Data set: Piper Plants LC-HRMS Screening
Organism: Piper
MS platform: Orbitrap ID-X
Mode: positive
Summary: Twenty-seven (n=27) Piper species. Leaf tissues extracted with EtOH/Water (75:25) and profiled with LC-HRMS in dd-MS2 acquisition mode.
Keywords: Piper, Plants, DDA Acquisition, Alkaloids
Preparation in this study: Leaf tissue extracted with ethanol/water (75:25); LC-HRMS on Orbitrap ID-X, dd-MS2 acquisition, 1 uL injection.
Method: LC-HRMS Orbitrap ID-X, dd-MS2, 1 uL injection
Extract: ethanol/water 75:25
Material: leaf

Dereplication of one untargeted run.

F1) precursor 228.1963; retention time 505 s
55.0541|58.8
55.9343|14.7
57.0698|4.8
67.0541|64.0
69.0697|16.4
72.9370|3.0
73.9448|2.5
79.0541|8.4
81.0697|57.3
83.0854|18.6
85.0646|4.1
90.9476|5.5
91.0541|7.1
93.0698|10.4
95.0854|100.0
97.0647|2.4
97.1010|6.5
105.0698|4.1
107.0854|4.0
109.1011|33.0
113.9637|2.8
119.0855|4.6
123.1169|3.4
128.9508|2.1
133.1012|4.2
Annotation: Ion formula C13H26NO2+; adduct and structure open.
Peak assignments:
  133.1012 C10H13+ (C3H13NO2 lost)
  119.0855 C9H11+
  109.1011 C8H13+
  107.0854 C8H11+
  105.0698 C8H9+
  97.1010 C7H13+
  95.0854 C7H11+
  93.0698 C7H9+
  91.0541 C7H7+
  85.0646 C5H9O+
  83.0854 C6H11+
  81.0697 C6H9+
  79.0541 C6H7+
  69.0697 C5H9+
  67.0541 C5H7+
  57.0698 C4H9+
  55.0541 C4H7+

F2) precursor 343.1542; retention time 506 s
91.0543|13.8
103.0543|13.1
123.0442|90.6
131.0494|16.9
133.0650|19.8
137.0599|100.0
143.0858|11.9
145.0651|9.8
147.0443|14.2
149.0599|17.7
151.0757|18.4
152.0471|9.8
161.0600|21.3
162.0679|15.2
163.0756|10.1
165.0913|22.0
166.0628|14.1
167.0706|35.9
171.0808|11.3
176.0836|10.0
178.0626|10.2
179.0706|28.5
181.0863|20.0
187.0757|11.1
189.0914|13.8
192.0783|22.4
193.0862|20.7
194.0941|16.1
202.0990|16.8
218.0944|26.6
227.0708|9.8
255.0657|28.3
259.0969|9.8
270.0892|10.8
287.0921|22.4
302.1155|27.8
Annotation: Ion formula C20H23O5+; adduct and structure open.
Peak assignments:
  302.1155 C17H18O5+•
  287.0921 C16H15O5+ (C4H8 lost)
  270.0892 C16H14O4+•
  259.0969 C15H15O4+ (C5H8O lost)
  255.0657 C15H11O4+ (C5H12O lost)
  227.0708 C14H11O3+
  218.0944 C13H14O3+•
  202.0990 C13H14O2+•
  194.0941 C11H14O3+•
  193.0862 C11H13O3+
  192.0783 C11H12O3+•
  189.0914 C12H13O2+
  187.0757 C12H11O2+
  181.0863 C10H13O3+
  179.0706 C10H11O3+
  178.0626 C10H10O3+•
  171.0808 C12H11O+
  167.0706 C9H11O3+
  166.0628 C9H10O3+•
  165.0913 C10H13O2+
  163.0756 C10H11O2+
  162.0679 C10H10O2+•
  161.0600 C10H9O2+
  151.0757 C9H11O2+
  149.0599 C9H9O2+
  147.0443 C9H7O2+
  145.0651 C10H9O+
  143.0858 C11H11+
  137.0599 C8H9O2+
  133.0650 C9H9O+
  131.0494 C9H7O+
  123.0442 C7H7O2+
  103.0543 C8H7+
  91.0543 C7H7+

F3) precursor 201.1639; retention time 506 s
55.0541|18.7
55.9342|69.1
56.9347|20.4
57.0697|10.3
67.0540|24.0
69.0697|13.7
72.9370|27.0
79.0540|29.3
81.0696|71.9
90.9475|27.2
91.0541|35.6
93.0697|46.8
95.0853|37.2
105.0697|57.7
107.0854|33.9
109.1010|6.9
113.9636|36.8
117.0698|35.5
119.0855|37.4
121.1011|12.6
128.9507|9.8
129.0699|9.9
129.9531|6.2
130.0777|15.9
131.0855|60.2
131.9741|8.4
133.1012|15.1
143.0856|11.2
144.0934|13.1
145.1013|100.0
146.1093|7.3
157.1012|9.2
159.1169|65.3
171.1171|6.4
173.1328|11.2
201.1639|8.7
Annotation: Ion formula C15H21+; adduct and structure open.
Peak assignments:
  201.1639 C15H21+ (precursor)
  173.1328 C13H17+ (C2H4 lost)
  171.1171 C13H15+ (C2H6 lost)
  159.1169 C12H15+ (C3H6 lost)
  157.1012 C12H13+ (C3H8 lost)
  145.1013 C11H13+ (C4H8 lost)
  144.0934 C11H12+•
  143.0856 C11H11+ (C4H10 lost)
  133.1012 C10H13+ (C5H8 lost)
  131.0855 C10H11+ (C5H10 lost)
  130.0777 C10H10+•
  129.0699 C10H9+ (C5H12 lost)
  121.1011 C9H13+ (C6H8 lost)
  119.0855 C9H11+ (C6H10 lost)
  117.0698 C9H9+ (C6H12 lost)
  109.1010 C8H13+ (C7H8 lost)
  107.0854 C8H11+ (C7H10 lost)
  105.0697 C8H9+ (C7H12 lost)
  95.0853 C7H11+
  93.0697 C7H9+
  91.0541 C7H7+
  81.0696 C6H9+
  79.0540 C6H7+
  69.0697 C5H9+
  67.0540 C5H7+
  57.0697 C4H9+
  55.0541 C4H7+

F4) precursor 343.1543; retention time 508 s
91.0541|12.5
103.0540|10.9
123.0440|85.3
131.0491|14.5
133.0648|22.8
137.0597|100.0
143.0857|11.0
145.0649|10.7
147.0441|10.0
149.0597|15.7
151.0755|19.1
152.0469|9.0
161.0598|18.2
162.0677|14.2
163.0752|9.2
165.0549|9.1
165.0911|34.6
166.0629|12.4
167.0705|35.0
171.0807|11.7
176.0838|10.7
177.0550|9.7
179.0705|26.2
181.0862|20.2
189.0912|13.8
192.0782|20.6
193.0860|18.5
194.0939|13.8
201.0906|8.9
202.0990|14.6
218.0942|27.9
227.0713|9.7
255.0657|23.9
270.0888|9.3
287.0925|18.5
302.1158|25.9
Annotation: Ion formula C20H23O5+; adduct and structure open.
Peak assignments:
  255.0657 C15H11O4+ (C5H12O lost)
  218.0942 C13H14O3+•
  202.0990 C13H14O2+•
  201.0906 C13H13O2+
  194.0939 C11H14O3+•
  193.0860 C11H13O3+
  192.0782 C11H12O3+•
  189.0912 C12H13O2+
  181.0862 C10H13O3+
  179.0705 C10H11O3+
  177.0550 C10H9O3+
  176.0838 C11H12O2+•
  171.0807 C12H11O+
  167.0705 C9H11O3+
  166.0629 C9H10O3+•
  165.0911 C10H13O2+
  165.0549 C9H9O3+
  163.0752 C10H11O2+
  162.0677 C10H10O2+•
  161.0598 C10H9O2+
  151.0755 C9H11O2+
  149.0597 C9H9O2+
  147.0441 C9H7O2+
  145.0649 C10H9O+
  143.0857 C11H11+
  137.0597 C8H9O2+
  133.0648 C9H9O+
  131.0491 C9H7O+
  123.0440 C7H7O2+
  103.0540 C8H7+
  91.0541 C7H7+

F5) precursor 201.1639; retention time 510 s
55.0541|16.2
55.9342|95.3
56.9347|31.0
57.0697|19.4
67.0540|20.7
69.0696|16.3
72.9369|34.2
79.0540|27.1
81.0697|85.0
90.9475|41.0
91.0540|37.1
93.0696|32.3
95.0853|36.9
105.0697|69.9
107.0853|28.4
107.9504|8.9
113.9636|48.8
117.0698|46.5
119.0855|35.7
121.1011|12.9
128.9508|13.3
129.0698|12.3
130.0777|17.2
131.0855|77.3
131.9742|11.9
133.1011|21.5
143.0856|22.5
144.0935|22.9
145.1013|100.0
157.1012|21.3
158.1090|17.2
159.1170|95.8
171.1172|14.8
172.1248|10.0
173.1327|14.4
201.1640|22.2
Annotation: Ion formula C15H21+; adduct and structure open.
Peak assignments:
  201.1640 C15H21+ (precursor)
  173.1327 C13H17+ (C2H4 lost)
  171.1172 C13H15+ (C2H6 lost)
  159.1170 C12H15+ (C3H6 lost)
  158.1090 C12H14+•
  157.1012 C12H13+ (C3H8 lost)
  145.1013 C11H13+ (C4H8 lost)
  144.0935 C11H12+•
  143.0856 C11H11+ (C4H10 lost)
  133.1011 C10H13+ (C5H8 lost)
  131.0855 C10H11+ (C5H10 lost)
  130.0777 C10H10+•
  129.0698 C10H9+ (C5H12 lost)
  121.1011 C9H13+ (C6H8 lost)
  119.0855 C9H11+ (C6H10 lost)
  117.0698 C9H9+ (C6H12 lost)
  107.0853 C8H11+ (C7H10 lost)
  105.0697 C8H9+ (C7H12 lost)
  95.0853 C7H11+
  93.0696 C7H9+
  91.0540 C7H7+
  81.0697 C6H9+
  79.0540 C6H7+
  69.0696 C5H9+
  67.0540 C5H7+
  57.0697 C4H9+
  55.0541 C4H7+

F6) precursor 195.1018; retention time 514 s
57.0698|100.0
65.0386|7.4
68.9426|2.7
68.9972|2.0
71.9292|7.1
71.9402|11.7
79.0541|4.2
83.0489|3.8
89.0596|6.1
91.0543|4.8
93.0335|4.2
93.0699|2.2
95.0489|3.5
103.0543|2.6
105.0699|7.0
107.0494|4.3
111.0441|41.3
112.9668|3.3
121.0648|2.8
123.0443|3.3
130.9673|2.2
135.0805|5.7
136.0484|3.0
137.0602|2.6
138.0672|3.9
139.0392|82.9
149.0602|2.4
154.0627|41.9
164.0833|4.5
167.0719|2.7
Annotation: C11H15O3+; most likely C11H14O3 as [M+H]+. No structure assigned.
Peak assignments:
  154.0627 C8H10O3+•
  139.0392 C7H7O3+ (C4H8 lost)
  135.0805 C9H11O+ (C2H4O2 lost)
  111.0441 C6H7O2+ (C5H8O lost)
  107.0494 C7H7O+ (C4H8O2 lost)
  105.0699 C8H9+ (C3H6O3 lost)
  93.0335 C6H5O+
  91.0543 C7H7+
  79.0541 C6H7+
  65.0386 C5H5+
  57.0698 C4H9+

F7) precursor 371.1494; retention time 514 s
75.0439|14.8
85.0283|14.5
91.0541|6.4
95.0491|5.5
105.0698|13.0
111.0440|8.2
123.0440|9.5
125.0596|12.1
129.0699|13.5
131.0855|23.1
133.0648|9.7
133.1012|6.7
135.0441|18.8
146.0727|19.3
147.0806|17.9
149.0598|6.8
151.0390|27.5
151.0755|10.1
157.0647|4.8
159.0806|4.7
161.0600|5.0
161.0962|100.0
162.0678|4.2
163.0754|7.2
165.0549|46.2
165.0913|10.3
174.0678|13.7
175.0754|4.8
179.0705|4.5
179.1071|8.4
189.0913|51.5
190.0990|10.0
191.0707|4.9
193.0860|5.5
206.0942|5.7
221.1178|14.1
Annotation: Ion formula C21H23O6+; adduct and structure open.
Peak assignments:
  221.1178 C13H17O3+
  193.0860 C11H13O3+
  191.0707 C11H11O3+
  189.0913 C12H13O2+
  179.1071 C11H15O2+
  179.0705 C10H11O3+
  175.0754 C11H11O2+
  174.0678 C11H10O2+•
  165.0913 C10H13O2+
  165.0549 C9H9O3+
  163.0754 C10H11O2+
  161.0962 C11H13O+
  161.0600 C10H9O2+
  159.0806 C11H11O+
  157.0647 C11H9O+
  151.0755 C9H11O2+
  151.0390 C8H7O3+
  149.0598 C9H9O2+
  147.0806 C10H11O+
  146.0727 C10H10O+•
  135.0441 C8H7O2+
  133.1012 C10H13+
  133.0648 C9H9O+
  131.0855 C10H11+
  129.0699 C10H9+
  125.0596 C7H9O2+
  123.0440 C7H7O2+
  111.0440 C6H7O2+
  105.0698 C8H9+
  95.0491 C6H7O+
  91.0541 C7H7+
  85.0283 C4H5O2+
  75.0439 C3H7O2+

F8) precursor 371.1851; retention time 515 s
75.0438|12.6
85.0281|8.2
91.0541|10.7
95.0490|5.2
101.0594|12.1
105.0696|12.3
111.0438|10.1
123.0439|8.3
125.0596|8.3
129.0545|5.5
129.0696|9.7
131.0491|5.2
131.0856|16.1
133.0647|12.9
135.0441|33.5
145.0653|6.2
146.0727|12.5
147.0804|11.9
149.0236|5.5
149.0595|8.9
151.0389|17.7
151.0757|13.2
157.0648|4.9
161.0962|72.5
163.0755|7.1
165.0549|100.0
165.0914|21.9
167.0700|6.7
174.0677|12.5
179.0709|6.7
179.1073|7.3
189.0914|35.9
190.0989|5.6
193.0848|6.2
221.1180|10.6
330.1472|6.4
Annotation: Ion formula C22H27O5+; adduct and structure open.
Peak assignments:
  221.1180 C13H17O3+
  193.0848 C11H13O3+
  189.0914 C12H13O2+
  179.1073 C11H15O2+
  179.0709 C10H11O3+
  174.0677 C11H10O2+•
  167.0700 C9H11O3+
  165.0914 C10H13O2+
  165.0549 C9H9O3+
  163.0755 C10H11O2+
  161.0962 C11H13O+
  157.0648 C11H9O+
  151.0757 C9H11O2+
  151.0389 C8H7O3+
  149.0595 C9H9O2+
  149.0236 C8H5O3+
  147.0804 C10H11O+
  146.0727 C10H10O+•
  145.0653 C10H9O+
  135.0441 C8H7O2+
  133.0647 C9H9O+
  131.0856 C10H11+
  131.0491 C9H7O+
  129.0696 C10H9+
  129.0545 C6H9O3+
  125.0596 C7H9O2+
  123.0439 C7H7O2+
  111.0438 C6H7O2+
  105.0696 C8H9+
  101.0594 C5H9O2+
  95.0490 C6H7O+
  91.0541 C7H7+
  85.0281 C4H5O2+
  75.0438 C3H7O2+

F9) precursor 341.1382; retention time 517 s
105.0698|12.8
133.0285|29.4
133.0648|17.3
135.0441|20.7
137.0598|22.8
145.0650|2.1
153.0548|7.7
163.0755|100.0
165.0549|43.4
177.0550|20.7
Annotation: Ion formula C20H21O5+; adduct and structure open.
Peak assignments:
  177.0550 C10H9O3+
  165.0549 C9H9O3+
  163.0755 C10H11O2+
  153.0548 C8H9O3+
  137.0598 C8H9O2+
  135.0441 C8H7O2+
  133.0648 C9H9O+
  133.0285 C8H5O2+
  105.0698 C8H9+

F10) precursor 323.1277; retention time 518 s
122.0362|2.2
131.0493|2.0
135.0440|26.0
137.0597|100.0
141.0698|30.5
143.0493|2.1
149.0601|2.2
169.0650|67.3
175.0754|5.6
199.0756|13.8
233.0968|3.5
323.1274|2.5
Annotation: Ion formula C20H19O4+; adduct and structure open.
Peak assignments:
  323.1274 C20H19O4+ (precursor)
  199.0756 C13H11O2+
  175.0754 C11H11O2+
  169.0650 C12H9O+
  141.0698 C11H9+
  137.0597 C8H9O2+
  135.0440 C8H7O2+

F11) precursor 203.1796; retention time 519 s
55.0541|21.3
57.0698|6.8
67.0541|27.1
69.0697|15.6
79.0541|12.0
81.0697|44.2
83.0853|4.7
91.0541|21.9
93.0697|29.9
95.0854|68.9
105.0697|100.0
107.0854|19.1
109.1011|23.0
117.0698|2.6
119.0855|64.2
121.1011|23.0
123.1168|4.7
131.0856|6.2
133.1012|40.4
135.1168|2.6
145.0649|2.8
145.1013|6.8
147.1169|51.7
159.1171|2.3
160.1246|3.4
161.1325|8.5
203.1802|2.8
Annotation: Ion formula C15H23+; adduct and structure open.
Peak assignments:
  203.1802 C15H23+ (precursor)
  161.1325 C12H17+ (C3H6 lost)
  147.1169 C11H15+ (C4H8 lost)
  145.1013 C11H13+ (C4H10 lost)
  133.1012 C10H13+ (C5H10 lost)
  131.0856 C10H11+ (C5H12 lost)
  123.1168 C9H15+ (C6H8 lost)
  121.1011 C9H13+ (C6H10 lost)
  119.0855 C9H11+ (C6H12 lost)
  109.1011 C8H13+ (C7H10 lost)
  107.0854 C8H11+ (C7H12 lost)
  105.0697 C8H9+ (C7H14 lost)
  95.0854 C7H11+
  93.0697 C7H9+
  91.0541 C7H7+
  83.0853 C6H11+
  81.0697 C6H9+
  79.0541 C6H7+
  69.0697 C5H9+
  67.0541 C5H7+
  57.0698 C4H9+
  55.0541 C4H7+

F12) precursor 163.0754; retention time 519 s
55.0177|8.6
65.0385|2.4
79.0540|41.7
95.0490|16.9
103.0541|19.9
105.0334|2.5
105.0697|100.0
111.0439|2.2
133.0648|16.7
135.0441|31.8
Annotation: Ion formula C10H11O2+; adduct and structure open.
Peak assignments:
  135.0441 C8H7O2+ (C2H4 lost)
  133.0648 C9H9O+ (CH2O lost)
  105.0697 C8H9+ (C2H2O2 lost)
  103.0541 C8H7+ (C2H4O2 lost)
  95.0490 C6H7O+ (C4H4O lost)
  79.0540 C6H7+ (C4H4O2 lost)
  55.0177 C3H3O+

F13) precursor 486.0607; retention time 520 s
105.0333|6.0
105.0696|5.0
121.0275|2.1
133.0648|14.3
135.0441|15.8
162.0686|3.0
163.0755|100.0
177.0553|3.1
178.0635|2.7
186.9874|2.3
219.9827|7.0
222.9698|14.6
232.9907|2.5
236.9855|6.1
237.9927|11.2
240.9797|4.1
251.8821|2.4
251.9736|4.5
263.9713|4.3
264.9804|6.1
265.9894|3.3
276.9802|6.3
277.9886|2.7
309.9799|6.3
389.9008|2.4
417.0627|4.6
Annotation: Not annotated.

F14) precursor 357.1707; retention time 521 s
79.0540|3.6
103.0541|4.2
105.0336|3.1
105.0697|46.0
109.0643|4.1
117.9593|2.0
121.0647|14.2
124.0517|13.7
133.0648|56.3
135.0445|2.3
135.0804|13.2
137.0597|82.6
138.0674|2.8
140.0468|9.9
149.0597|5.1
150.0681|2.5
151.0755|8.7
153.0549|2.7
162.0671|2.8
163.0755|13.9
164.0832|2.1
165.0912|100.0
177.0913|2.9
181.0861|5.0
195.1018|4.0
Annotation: Ion formula C21H25O5+; adduct and structure open.
Peak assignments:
  195.1018 C11H15O3+
  181.0861 C10H13O3+
  165.0912 C10H13O2+
  163.0755 C10H11O2+
  151.0755 C9H11O2+
  149.0597 C9H9O2+
  137.0597 C8H9O2+
  135.0804 C9H11O+
  133.0648 C9H9O+
  124.0517 C7H8O2+•
  121.0647 C8H9O+
  109.0643 C7H9O+
  105.0697 C8H9+
  103.0541 C8H7+

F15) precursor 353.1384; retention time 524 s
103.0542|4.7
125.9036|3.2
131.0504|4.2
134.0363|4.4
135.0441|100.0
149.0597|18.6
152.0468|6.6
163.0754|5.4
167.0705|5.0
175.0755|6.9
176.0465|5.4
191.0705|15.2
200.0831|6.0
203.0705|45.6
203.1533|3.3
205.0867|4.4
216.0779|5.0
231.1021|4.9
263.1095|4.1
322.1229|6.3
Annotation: Ion formula C21H21O5+; adduct and structure open.
Peak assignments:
  231.1021 C14H15O3+
  205.0867 C12H13O3+
  203.0705 C12H11O3+
  191.0705 C11H11O3+
  175.0755 C11H11O2+
  167.0705 C9H11O3+
  163.0754 C10H11O2+
  149.0597 C9H9O2+
  135.0441 C8H7O2+
  103.0542 C8H7+

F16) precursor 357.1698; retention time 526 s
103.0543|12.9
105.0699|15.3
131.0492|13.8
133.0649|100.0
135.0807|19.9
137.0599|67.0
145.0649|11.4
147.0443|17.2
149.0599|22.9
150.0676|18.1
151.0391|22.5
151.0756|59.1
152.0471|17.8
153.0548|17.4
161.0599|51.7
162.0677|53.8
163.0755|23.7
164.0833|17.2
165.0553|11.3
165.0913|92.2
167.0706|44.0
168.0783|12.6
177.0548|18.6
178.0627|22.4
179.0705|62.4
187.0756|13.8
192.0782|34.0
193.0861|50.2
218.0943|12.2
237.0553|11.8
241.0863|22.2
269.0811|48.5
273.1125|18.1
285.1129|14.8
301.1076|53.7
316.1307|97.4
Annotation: Ion formula C21H25O5+; adduct and structure open.
Peak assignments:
  316.1307 C18H20O5+•
  301.1076 C17H17O5+ (C4H8 lost)
  285.1129 C17H17O4+ (C4H8O lost)
  273.1125 C16H17O4+ (C5H8O lost)
  269.0811 C16H13O4+ (C5H12O lost)
  241.0863 C15H13O3+
  218.0943 C13H14O3+•
  193.0861 C11H13O3+
  192.0782 C11H12O3+•
  187.0756 C12H11O2+
  179.0705 C10H11O3+
  178.0627 C10H10O3+•
  177.0548 C10H9O3+
  168.0783 C9H12O3+•
  167.0706 C9H11O3+
  165.0913 C10H13O2+
  165.0553 C9H9O3+
  164.0833 C10H12O2+•
  163.0755 C10H11O2+
  162.0677 C10H10O2+•
  161.0599 C10H9O2+
  153.0548 C8H9O3+
  152.0471 C8H8O3+•
  151.0756 C9H11O2+
  151.0391 C8H7O3+
  150.0676 C9H10O2+•
  149.0599 C9H9O2+
  147.0443 C9H7O2+
  145.0649 C10H9O+
  137.0599 C8H9O2+
  135.0807 C9H11O+
  133.0649 C9H9O+
  131.0492 C9H7O+
  105.0699 C8H9+
  103.0543 C8H7+

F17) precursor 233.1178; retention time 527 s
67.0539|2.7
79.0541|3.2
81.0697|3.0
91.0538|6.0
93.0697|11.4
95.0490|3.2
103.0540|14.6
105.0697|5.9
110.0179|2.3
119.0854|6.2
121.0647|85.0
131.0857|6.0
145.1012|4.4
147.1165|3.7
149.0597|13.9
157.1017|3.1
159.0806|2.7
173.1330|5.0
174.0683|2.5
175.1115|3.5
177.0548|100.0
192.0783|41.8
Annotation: Ion formula C14H17O3+; adduct and structure open.
Peak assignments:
  192.0783 C11H12O3+•
  177.0548 C10H9O3+ (C4H8 lost)
  149.0597 C9H9O2+ (C5H8O lost)
  145.1012 C11H13+ (C3H4O3 lost)
  131.0857 C10H11+
  121.0647 C8H9O+
  119.0854 C9H11+
  105.0697 C8H9+
  103.0540 C8H7+
  93.0697 C7H9+
  91.0538 C7H7+

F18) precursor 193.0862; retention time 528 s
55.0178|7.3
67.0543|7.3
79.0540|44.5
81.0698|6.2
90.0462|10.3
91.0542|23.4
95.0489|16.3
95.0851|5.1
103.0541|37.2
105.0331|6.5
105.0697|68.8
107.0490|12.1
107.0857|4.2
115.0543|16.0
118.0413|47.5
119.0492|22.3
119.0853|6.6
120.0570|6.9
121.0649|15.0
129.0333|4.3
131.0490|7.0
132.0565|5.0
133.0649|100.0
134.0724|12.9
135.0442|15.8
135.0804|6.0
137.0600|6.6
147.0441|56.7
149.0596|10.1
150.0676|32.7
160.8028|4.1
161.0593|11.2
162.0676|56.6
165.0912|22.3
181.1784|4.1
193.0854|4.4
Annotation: Ion formula C11H13O3+; adduct and structure open.
Peak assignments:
  193.0854 C11H13O3+ (precursor)
  165.0912 C10H13O2+ (CO lost)
  162.0676 C10H10O2+•
  161.0593 C10H9O2+ (CH4O lost)
  150.0676 C9H10O2+•
  149.0596 C9H9O2+ (C2H4O lost)
  147.0441 C9H7O2+ (C2H6O lost)
  137.0600 C8H9O2+ (C3H4O lost)
  135.0804 C9H11O+ (C2H2O2 lost)
  135.0442 C8H7O2+ (C3H6O lost)
  134.0724 C9H10O+•
  133.0649 C9H9O+ (C2H4O2 lost)
  131.0490 C9H7O+ (C2H6O2 lost)
  129.0333 C9H5O+ (C2H8O2 lost)
  121.0649 C8H9O+ (C3H4O2 lost)
  119.0853 C9H11+ (C2H2O3 lost)
  119.0492 C8H7O+ (C3H6O2 lost)
  118.0413 C8H6O+•
  115.0543 C9H7+ (C2H6O3 lost)
  107.0857 C8H11+ (C3H2O3 lost)
  107.0490 C7H7O+ (C4H6O2 lost)
  105.0697 C8H9+ (C3H4O3 lost)
  105.0331 C7H5O+ (C4H8O2 lost)
  103.0541 C8H7+ (C3H6O3 lost)
  95.0851 C7H11+ (C4H2O3 lost)
  95.0489 C6H7O+ (C5H6O2 lost)
  91.0542 C7H7+
  90.0462 C7H6+•
  81.0698 C6H9+
  79.0540 C6H7+
  67.0543 C5H7+
  55.0178 C3H3O+
